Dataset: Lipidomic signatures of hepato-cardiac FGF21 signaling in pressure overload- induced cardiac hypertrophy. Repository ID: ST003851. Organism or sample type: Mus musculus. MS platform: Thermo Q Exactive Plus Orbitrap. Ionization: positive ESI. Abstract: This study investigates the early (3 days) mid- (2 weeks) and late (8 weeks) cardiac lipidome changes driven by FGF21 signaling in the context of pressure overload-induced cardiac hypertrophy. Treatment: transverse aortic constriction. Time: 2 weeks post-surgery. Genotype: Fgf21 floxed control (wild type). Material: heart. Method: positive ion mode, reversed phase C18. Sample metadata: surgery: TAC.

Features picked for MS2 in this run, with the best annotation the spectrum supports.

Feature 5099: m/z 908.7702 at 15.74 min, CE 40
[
'67.0550': 344 <C5H7+>
'69.0706': 165 <C5H9+>
'71.0862': 104 <C5H11+>
'79.0548': 231 <C6H7+>
'81.0704': 304 <C6H9+>
'83.0861': 119 <C6H11+>
'85.1017': 52 <C6H13+>
'91.0547': 308 <C7H7+>
'93.0703': 200 <C7H9+>
'95.0859': 299 <C7H11+>
'97.1015': 70 <C7H13+>
'105.0701': 148 <C8H9+>
'107.0858': 79 <C8H11+>
'109.1014': 127 <C8H13+>
'117.0700': 118 <C9H9+>
'119.0857': 88 <C9H11+>
'121.1012': 106 <C9H13+>
'123.1167': 50 <C9H15+>
'129.0699': 90 <C10H9+>
'131.0854': 144 <C10H11+>
'133.1010': 71 <C10H13+>
'135.1167': 65 <C10H15+>
'143.0853': 61 <C11H11+>
'145.1009': 80 <C11H13+>
'157.1012': 49 <C12H13+>
'159.1167': 50 <C12H15+>
'169.1006': 40
'171.1163': 45 <C13H15+>
'293.2260': 75 <C22H29+>
'311.2355': 103
'313.2737': 38
'563.5021': 1000 <C36H67O4+>
'609.4865': 138 <C40H65O4+>
'623.5019': 116 <C41H67O4+>
'635.5028': 119 <C42H67O4+>
'649.5181': 124 <C43H69O4+>
]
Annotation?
triacylglycerol; TG 55:7; C58H98O6; [M+NH4]+.

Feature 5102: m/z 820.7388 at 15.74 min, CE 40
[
'57.0707': 216 <C4H9+>
'67.0550': 404 <C5H7+>
'69.0706': 325 <C5H9+>
'71.0862': 141 <C5H11+>
'79.0548': 141 <C6H7+>
'81.0704': 435 <C6H9+>
'83.0861': 203 <C6H11+>
'85.1017': 81 <C6H13+>
'91.0546': 32
'93.0703': 166 <C7H9+>
'95.0859': 420 <C7H11+>
'97.1016': 119 <C7H13+>
'107.0858': 87 <C8H11+>
'109.1013': 156 <C8H13+>
'111.1168': 32
'121.1012': 135 <C9H13+>
'123.1167': 59 <C9H15+>
'135.1167': 109 <C10H15+>
'149.1325': 32
'237.2209': 43 <C16H29O+>
'521.4547': 442 <C33H61O4+>
'523.4704': 109 <C33H63O4+>
'547.4705': 544 <C35H63O4+>
'549.4862': 1000 <C35H65O4+>
'575.5021': 403 <C37H67O4+>
'603.5344': 50 <C39H71O4+>
]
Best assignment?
Level 3: TG 48:2 | C51H94O6 | [M+NH4]+.

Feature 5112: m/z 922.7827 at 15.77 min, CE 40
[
'67.0550': 528 <C5H7+>
'69.0706': 177 <C5H9+>
'79.0548': 298 <C6H7+>
'81.0704': 479 <C6H9+>
'83.0861': 123 <C6H11+>
'91.0547': 429 <C7H7+>
'93.0703': 260 <C7H9+>
'95.0859': 417 <C7H11+>
'97.1016': 58 <C7H13+>
'105.0701': 243 <C8H9+>
'107.0858': 129 <C8H11+>
'109.1014': 161 <C8H13+>
'117.0700': 116 <C9H9+>
'119.0856': 195 <C9H11+>
'121.1012': 149 <C9H13+>
'123.1167': 52 <C9H15+>
'129.0699': 59 <C10H9+>
'131.0854': 141 <C10H11+>
'133.1010': 125 <C10H13+>
'135.1167': 89 <C10H15+>
'145.1011': 80 <C11H13+>
'147.1164': 65 <C11H15+>
'161.1321': 55 <C12H17+>
'171.1167': 52 <C13H15+>
'175.1477': 53 <C13H19+>
'203.1791': 174 <C15H23+>
'269.2255': 140 <C20H29+>
'287.2363': 122 <C20H31O+>
'337.2726': 143 <C21H37O3+>
'339.2884': 148 <C21H39O3+>
'575.5021': 204 <C37H67O4+>
'601.5180': 1000 <C39H69O4+>
'603.5330': 50 <C39H71O4+>
'623.5021': 246 <C41H67O4+>
'625.5181': 391 <C41H69O4+>
'649.5182': 172 <C43H69O4+>
]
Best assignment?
triacylglycerol; TG 56:7; C59H100O6; [M+NH4]+.

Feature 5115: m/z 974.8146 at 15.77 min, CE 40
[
'69.0706': 239 <C5H9+>
'79.0548': 663 <C6H7+>
'81.0704': 1000 <C6H9+>
'83.0860': 163 <C6H11+>
'91.0546': 828 <C7H7+>
'93.0703': 593 <C7H9+>
'95.0859': 754 <C7H11+>
'97.1016': 86 <C7H13+>
'105.0701': 447 <C8H9+>
'107.0857': 301 <C8H11+>
'109.1014': 281 <C8H13+>
'117.0700': 241 <C9H9+>
'119.0856': 287 <C9H11+>
'121.1012': 243 <C9H13+>
'123.1168': 102 <C9H15+>
'129.0698': 116 <C10H9+>
'131.0854': 318 <C10H11+>
'133.1010': 209 <C10H13+>
'135.1167': 144 <C10H15+>
'143.0853': 82 <C11H11+>
'145.1009': 174 <C11H13+>
'147.1165': 100 <C11H15+>
'159.1164': 125 <C12H15+>
'161.1321': 86 <C12H17+>
'173.1322': 94 <C13H17+>
'175.1479': 80 <C13H19+>
'201.1633': 106 <C15H21+>
'313.2509': 126
'337.2722': 85
'599.5052': 96 <C39H67O4+>
'625.5179': 364 <C41H69O4+>
'627.5335': 599 <C41H71O4+>
'649.5181': 347 <C43H69O4+>
'651.5333': 411 <C43H71O4+>
'675.5328': 137 <C45H71O4+>
'677.5491': 593 <C45H73O4+>
]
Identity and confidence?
Level 3: TG 60:9 | C63H104O6 | [M+NH4]+.

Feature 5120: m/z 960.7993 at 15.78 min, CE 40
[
'67.0550': 465 <C5H7+>
'69.0706': 156 <C5H9+>
'79.0548': 332 <C6H7+>
'81.0704': 488 <C6H9+>
'83.0861': 119 <C6H11+>
'91.0547': 330 <C7H7+>
'93.0703': 243 <C7H9+>
'95.0859': 372 <C7H11+>
'97.1016': 78 <C7H13+>
'105.0701': 160 <C8H9+>
'107.0858': 114 <C8H11+>
'109.1014': 155 <C8H13+>
'117.0701': 109 <C9H9+>
'119.0856': 112 <C9H11+>
'121.1012': 118 <C9H13+>
'123.1168': 49 <C9H15+>
'129.0696': 75 <C10H9+>
'131.0855': 125 <C10H11+>
'133.1011': 80 <C10H13+>
'135.1167': 90 <C10H15+>
'141.0699': 40
'143.0851': 56 <C11H11+>
'145.1008': 62 <C11H13+>
'147.1165': 46 <C11H15+>
'149.1324': 39
'157.1010': 40 <C12H13+>
'159.1167': 50 <C12H15+>
'161.1324': 42 <C12H17+>
'171.1167': 48 <C13H15+>
'293.2249': 61
'311.2361': 73 <C22H31O+>
'337.2729': 45 <C21H37O3+>
'353.3039': 57 <C22H41O3+>
'615.5337': 1000 <C40H71O4+>
'647.5021': 232 <C43H67O4+>
'663.5345': 208 <C44H71O4+>
]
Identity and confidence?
Likely formula C62H102O6 ([M+NH4]+, ion C62H106NO6+). Class: Glycerolipids. Confidence 0.98.

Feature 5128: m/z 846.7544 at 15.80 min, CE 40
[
'67.0549': 717 <C5H7+>
'69.0706': 318 <C5H9+>
'71.0862': 136 <C5H11+>
'79.0548': 239 <C6H7+>
'81.0704': 722 <C6H9+>
'83.0860': 220 <C6H11+>
'85.1017': 81 <C6H13+>
'91.0546': 91 <C7H7+>
'93.0703': 225 <C7H9+>
'95.0859': 626 <C7H11+>
'97.0653': 31
'97.1015': 116 <C7H13+>
'105.0701': 55 <C8H9+>
'107.0857': 112 <C8H11+>
'109.1013': 233 <C8H13+>
'111.1170': 31
'119.0854': 35
'121.1011': 151 <C9H13+>
'123.1168': 87 <C9H15+>
'133.1010': 39
'135.1166': 101 <C10H15+>
'137.1322': 37
'149.1322': 40 <C11H17+>
'245.2257': 30
'263.2359': 66
'547.4708': 476 <C35H63O4+>
'549.4860': 1000 <C35H65O4+>
'573.4865': 616 <C37H65O4+>
'575.5021': 658 <C37H67O4+>
'601.5178': 389 <C39H69O4+>
]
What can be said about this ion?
Level 3: TG 50:3 | C53H96O6 | [M+NH4]+.

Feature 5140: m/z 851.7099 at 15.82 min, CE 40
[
'67.0550': 130 <C5H7+>
'69.0706': 42 <C5H9+>
'71.0862': 32 <C5H11+>
'79.0548': 31 <C6H7+>
'81.0704': 130 <C6H9+>
'82.0737': 10
'83.0861': 39 <C6H11+>
'85.1018': 25 <C6H13+>
'91.0547': 19 <C7H7+>
'93.0704': 38 <C7H9+>
'95.0859': 111 <C7H11+>
'97.1019': 19 <C7H13+>
'107.0859': 27 <C8H11+>
'109.1015': 42 <C8H13+>
'121.1014': 23 <C9H13+>
'123.1169': 18 <C9H15+>
'133.8759': 11
'135.1170': 16 <C10H15+>
'178.8716': 11
'246.1276': 11
'336.9779': 13
'402.8235': 14
'549.4838': 19 <C33H66NaO4+>
'551.4867': 23 <C38H63O2+>
'552.4951': 17 <C38H64O2+•>
'553.4960': 13 <C36H66NaO2+>
'569.4550': 27
'571.4689': 54 <C35H64NaO4+>
'575.4995': 26 <C35H68NaO4+>
'576.5040': 14
'578.5106': 21
'595.4704': 50 <C37H64NaO4+>
'597.4853': 45 <C37H66NaO4+>
'623.5082': 17
'733.0705': 13
'851.7061': 1000 <precursor>
]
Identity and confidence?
Likely formula C53H96O6 ([M+Na]+, ion C53H96NaO6+). Class: Glycerolipids. Confidence 0.93.

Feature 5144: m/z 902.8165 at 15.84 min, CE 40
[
'67.0550': 788 <C5H7+>
'68.0583': 268
'69.0706': 274 <C5H9+>
'70.0739': 87
'74.0971': 424
'79.0548': 276 <C6H7+>
'80.0582': 109
'81.0704': 770 <C6H9+>
'82.0737': 268
'83.0860': 163 <C6H11+>
'84.0893': 60
'91.0546': 142 <C7H7+>
'92.0580': 65
'93.0703': 238 <C7H9+>
'94.0737': 115
'95.0859': 584 <C7H11+>
'96.0892': 247
'97.1016': 73 <C7H13+>
'105.0702': 68 <C8H9+>
'107.0857': 112 <C8H11+>
'109.1014': 186 <C8H13+>
'110.1047': 93
'119.0857': 60 <C9H11+>
'121.1011': 113 <C9H13+>
'122.1045': 76
'123.1169': 63 <C9H15+>
'133.1010': 52 <C10H13+>
'135.1166': 64 <C10H15+>
'264.2398': 63
'600.5056': 126
'601.5104': 397 <C38H67NO4+•>
'602.5151': 728 <C38H68NO4+>
'603.5219': 1000 <C38H69NO4+•>
'604.5277': 931
'605.5308': 587
'885.7628': 55
]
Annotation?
Ion formula C57H108NO6+; adduct and structure open. Class: Glycerolipids. Confidence 1.00.

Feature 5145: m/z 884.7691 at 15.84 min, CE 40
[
'67.0550': 1000 <C5H7+>
'69.0705': 426 <C5H9+>
'71.0862': 197 <C5H11+>
'79.0548': 560 <C6H7+>
'81.0704': 960 <C6H9+>
'82.0739': 116
'83.0861': 319 <C6H11+>
'91.0546': 499 <C7H7+>
'93.0702': 456 <C7H9+>
'95.0859': 700 <C7H11+>
'96.0893': 119
'97.1018': 191 <C7H13+>
'105.0701': 291 <C8H9+>
'107.0857': 256 <C8H11+>
'109.1014': 381 <C8H13+>
'117.0702': 149 <C9H9+>
'119.0857': 222 <C9H11+>
'121.1010': 234 <C9H13+>
'123.1171': 176 <C9H15+>
'131.0855': 207 <C10H11+>
'133.1010': 137 <C10H13+>
'135.1167': 188 <C10H15+>
'145.1012': 111 <C11H13+>
'147.1173': 123 <C11H15+>
'537.4873': 351 <C34H65O4+>
'563.5036': 199 <C36H67O4+>
'587.4986': 172
'599.5043': 96 <C39H67O4+>
'600.5064': 100
'601.5106': 320 <C38H67NO4+•>
'602.5120': 156
'604.5268': 111
'611.5045': 269 <C40H67O4+>
'625.5180': 278 <C41H69O4+>
'629.5489': 414 <C41H73O4+>
'884.7642': 615 <precursor>
]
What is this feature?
Formula only (level 4): ion C56H102NO6+; adduct uncertain.

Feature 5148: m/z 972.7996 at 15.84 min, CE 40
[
'69.0706': 93 <C5H9+>
'71.0862': 122 <C5H11+>
'79.0548': 492 <C6H7+>
'81.0705': 437 <C6H9+>
'83.0860': 78 <C6H11+>
'88.1126': 367
'89.1157': 107
'91.0547': 1000 <C7H7+>
'93.0703': 367 <C7H9+>
'95.0859': 384 <C7H11+>
'105.0702': 516 <C8H9+>
'107.0858': 161 <C8H11+>
'109.1014': 120 <C8H13+>
'116.1071': 212
'117.0700': 293 <C9H9+>
'119.0857': 375 <C9H11+>
'121.1013': 134 <C9H13+>
'129.0698': 179 <C10H9+>
'131.0854': 302 <C10H11+>
'133.1011': 272 <C10H13+>
'143.0853': 141 <C11H11+>
'145.1009': 162 <C11H13+>
'147.1166': 132 <C11H15+>
'157.1010': 111 <C12H13+>
'159.1166': 91 <C12H15+>
'161.1319': 79
'171.1165': 114 <C13H15+>
'185.1320': 83 <C14H17+>
'201.1632': 76 <C15H21+>
'203.1791': 248 <C15H23+>
'269.2256': 179 <C20H29+>
'287.2363': 80 <C20H31O+>
'341.3042': 424 <C21H41O3+>
'627.5340': 785 <C41H71O4+>
'651.5338': 726 <C43H71O4+>
'671.5022': 227 <C45H67O4+>
]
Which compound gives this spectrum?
Ion formula C63H106NO6+; adduct and structure open. Class: Glycerolipids. Confidence 0.99.

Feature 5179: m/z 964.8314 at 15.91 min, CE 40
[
'67.0550': 927 <C5H7+>
'68.0586': 182
'69.0706': 272 <C5H9+>
'73.0064': 164
'74.0709': 159
'79.0549': 626 <C6H7+>
'81.0703': 1000 <C6H9+>
'81.0789': 197
'82.0734': 217
'88.1128': 616
'91.0546': 549 <C7H7+>
'92.0579': 200
'93.0705': 267 <C7H9+>
'95.0860': 599 <C7H11+>
'105.0705': 329 <C8H9+>
'109.1012': 214 <C8H13+>
'119.0860': 208 <C9H11+>
'131.0854': 212 <C10H11+>
'199.7672': 175
'272.9509': 176
'328.2665': 190 <C22H34NO+>
'349.3266': 181
'358.1934': 202 <C25H26O2+•>
'358.7787': 185
'442.9057': 239
'615.5378': 237 <C40H71O4+>
'616.5347': 436 <C39H70NO4+>
'617.5400': 423 <C39H71NO4+•>
'636.6237': 273 <C45H80O+•>
'650.5190': 205 <C42H68NO4+>
'651.5267': 495 <C42H69NO4+•>
'666.5514': 434 <C43H72NO4+>
'667.5552': 490 <C43H73NO4+•>
]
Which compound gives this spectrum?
Ion formula C62H110NO6+; adduct and structure open. Confidence 0.97.

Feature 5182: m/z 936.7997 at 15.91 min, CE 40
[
'67.0550': 1000 <C5H7+>
'69.0706': 348 <C5H9+>
'71.0863': 126 <C5H11+>
'79.0548': 588 <C6H7+>
'81.0705': 982 <C6H9+>
'83.0860': 251 <C6H11+>
'91.0547': 792 <C7H7+>
'93.0703': 516 <C7H9+>
'95.0859': 874 <C7H11+>
'97.1017': 164 <C7H13+>
'105.0702': 478 <C8H9+>
'107.0858': 227 <C8H11+>
'109.1014': 332 <C8H13+>
'117.0699': 277 <C9H9+>
'119.0856': 328 <C9H11+>
'121.1013': 304 <C9H13+>
'129.0701': 121 <C10H9+>
'131.0855': 330 <C10H11+>
'133.1008': 216 <C10H13+>
'135.1167': 168 <C10H15+>
'145.1010': 213 <C11H13+>
'147.1166': 123 <C11H15+>
'159.1167': 110 <C12H15+>
'173.1324': 136 <C13H17+>
'201.1634': 162 <C15H21+>
'203.1790': 155 <C15H23+>
'269.2251': 120
'313.2517': 183 <C22H33O+>
'337.2733': 164 <C21H37O3+>
'589.5181': 767 <C38H69O4+>
'603.5339': 329 <C39H71O4+>
'615.5337': 720 <C40H71O4+>
'623.5027': 183 <C41H67O4+>
'637.5189': 232 <C42H69O4+>
'639.5339': 698 <C42H71O4+>
'649.5189': 522 <C43H69O4+>
]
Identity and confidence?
Ion formula probably C60H106NO6+.

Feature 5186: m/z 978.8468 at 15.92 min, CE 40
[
'74.0971': 1000
'79.0550': 40
'81.0704': 75 <C6H9+>
'91.0547': 43 <C7H7+>
'95.0860': 54 <C7H11+>
'631.5566': 63
'632.5597': 95 <C40H74NO4+>
'633.5626': 35
]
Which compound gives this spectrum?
Ion formula C63H112NO6+; adduct and structure open. Class: Glycerolipids. Confidence 0.94.

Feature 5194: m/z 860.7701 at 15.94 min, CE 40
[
'65.0393': 31
'67.0550': 718 <C5H7+>
'69.0706': 354 <C5H9+>
'71.0862': 149 <C5H11+>
'79.0548': 218 <C6H7+>
'81.0704': 721 <C6H9+>
'83.0860': 233 <C6H11+>
'85.1016': 79 <C6H13+>
'91.0547': 99 <C7H7+>
'93.0703': 221 <C7H9+>
'95.0859': 651 <C7H11+>
'97.1015': 126 <C7H13+>
'105.0701': 51 <C8H9+>
'107.0857': 119 <C8H11+>
'109.1014': 247 <C8H13+>
'111.1170': 36
'119.0856': 43 <C9H11+>
'121.1012': 142 <C9H13+>
'123.1168': 86 <C9H15+>
'133.1008': 38
'135.1166': 106 <C10H15+>
'137.1322': 33
'149.1322': 42 <C11H17+>
'263.2361': 66 <C18H31O+>
'265.2518': 35
'561.4866': 779 <C36H65O4+>
'563.5021': 1000 <C36H67O4+>
'573.4869': 49 <C37H65O4+>
'575.5021': 461 <C37H67O4+>
'587.5020': 351 <C38H67O4+>
'589.5179': 152 <C38H69O4+>
'601.5179': 660 <C39H69O4+>
]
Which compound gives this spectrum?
triacylglycerol; TG 51:3; C54H98O6; [M+NH4]+.

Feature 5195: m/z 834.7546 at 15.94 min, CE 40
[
'67.0550': 606 <C5H7+>
'69.0706': 276 <C5H9+>
'71.0862': 283 <C5H11+>
'79.0548': 168 <C6H7+>
'81.0704': 652 <C6H9+>
'83.0860': 225 <C6H11+>
'85.1017': 146 <C6H13+>
'86.0969': 55
'91.0546': 72 <C7H7+>
'93.0703': 179 <C7H9+>
'95.0859': 652 <C7H11+>
'97.1015': 119 <C7H13+>
'105.0701': 37
'107.0858': 75 <C8H11+>
'109.1014': 248 <C8H13+>
'119.0855': 30
'121.1011': 89 <C9H13+>
'123.1168': 110 <C9H15+>
'124.9997': 46
'135.1165': 67 <C10H15+>
'137.1324': 42 <C10H17+>
'184.0730': 238
'263.2363': 70 <C18H31O+>
'313.2727': 33
'535.4706': 253 <C34H63O4+>
'537.4862': 888 <C34H65O4+>
'547.4701': 64
'549.4866': 180 <C35H65O4+>
'561.4866': 1000 <C36H65O4+>
'563.5018': 286 <C36H67O4+>
'575.5021': 938 <C37H67O4+>
'577.5180': 35
'589.5187': 93 <C38H69O4+>
]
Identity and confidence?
Level 3: TG 49:2 | C52H96O6 | [M+NH4]+.

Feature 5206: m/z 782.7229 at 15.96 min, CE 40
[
'55.0551': 86 <C4H7+>
'57.0707': 617 <C4H9+>
'60.0815': 75 <C3H10N+>
'67.0550': 316 <C5H7+>
'69.0705': 208 <C5H9+>
'71.0862': 465 <C5H11+>
'71.9682': 75
'81.0705': 433 <C6H9+>
'83.0862': 170 <C6H11+>
'85.1017': 184 <C6H13+>
'86.0969': 271 <C5H12N+>
'88.1125': 131 <C5H14N+>
'95.0859': 476 <C7H11+>
'97.1013': 70 <C7H13+>
'102.1278': 112 <C6H16N+>
'109.1016': 196 <C8H13+>
'125.0000': 227
'184.0730': 1000
'224.9695': 70
'509.4534': 864
'516.7280': 78
'523.4712': 855 <C33H63O4+>
'537.4861': 786 <C34H65O4+>
'551.5000': 80
]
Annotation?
Formula only (level 4): ion C48H96NO6+; adduct uncertain.

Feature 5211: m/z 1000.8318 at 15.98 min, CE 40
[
'79.0548': 522 <C6H7+>
'81.0705': 566 <C6H9+>
'83.0861': 164 <C6H11+>
'91.0547': 692 <C7H7+>
'93.0703': 458 <C7H9+>
'95.0860': 468 <C7H11+>
'97.1015': 79 <C7H13+>
'105.0702': 326 <C8H9+>
'107.0858': 191 <C8H11+>
'109.1015': 182 <C8H13+>
'117.0700': 216 <C9H9+>
'119.0856': 230 <C9H11+>
'121.1012': 201 <C9H13+>
'123.1169': 73 <C9H15+>
'129.0699': 126 <C10H9+>
'131.0854': 242 <C10H11+>
'133.1013': 142 <C10H13+>
'135.1167': 98 <C10H15+>
'143.0854': 94 <C11H11+>
'145.1010': 152 <C11H13+>
'147.1166': 73 <C11H15+>
'157.1009': 85 <C12H13+>
'159.1166': 100 <C12H15+>
'161.1320': 67 <C12H17+>
'169.1009': 60 <C13H13+>
'171.1169': 63 <C13H15+>
'173.1320': 71 <C13H17+>
'293.2259': 65 <C22H29+>
'311.2362': 89 <C22H31O+>
'575.5038': 80 <C37H67O4+>
'651.5347': 106 <C43H71O4+>
'653.5493': 310 <C43H73O4+>
'655.5649': 1000 <C43H75O4+>
'673.5184': 239 <C45H69O4+>
'677.5499': 219 <C45H73O4+>
'701.5504': 77 <C47H73O4+>
]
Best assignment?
Lipid: TG 62:10 (C65H106O6, [M+NH4]+).

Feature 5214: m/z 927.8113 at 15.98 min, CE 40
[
'67.0550': 1000 <C5H7+>
'68.0583': 195
'69.0706': 428 <C5H9+>
'71.0862': 209 <C5H11+>
'79.0549': 578 <C6H7+>
'80.0582': 173
'81.0705': 861 <C6H9+>
'82.0738': 244
'83.0861': 273 <C6H11+>
'91.0547': 687 <C7H7+>
'92.0581': 209
'93.0704': 416 <C7H9+>
'94.0737': 183
'95.0860': 773 <C7H11+>
'96.0893': 246
'105.0702': 321 <C8H9+>
'107.0859': 217 <C8H11+>
'109.1014': 290 <C8H13+>
'117.0700': 238 <C9H9+>
'119.0855': 257 <C9H11+>
'121.1012': 208 <C9H13+>
'131.0856': 274 <C10H11+>
'133.1011': 161 <C10H13+>
'145.1013': 156 <C11H13+>
'577.5110': 259 <C36H67NO4+•>
'578.5181': 370 <C36H68NO4+>
'579.5255': 440 <C39H67N2O+>
'580.5284': 286 <C36H70NO4+>
'626.5210': 213
'627.5250': 385 <C40H69NO4+•>
'628.5317': 413 <C40H70NO4+>
'629.5407': 178 <C40H71NO4+•>
'630.5478': 181 <C40H72NO4+>
'652.5381': 200 <C38H72N2O6+•>
'653.5406': 483 <C42H71NO4+•>
'654.5446': 434 <C42H72NO4+>
]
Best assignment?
Ion formula C58H107N2O6+; adduct and structure open. Another ion of the same compound would help confirm this. Confidence 0.90.
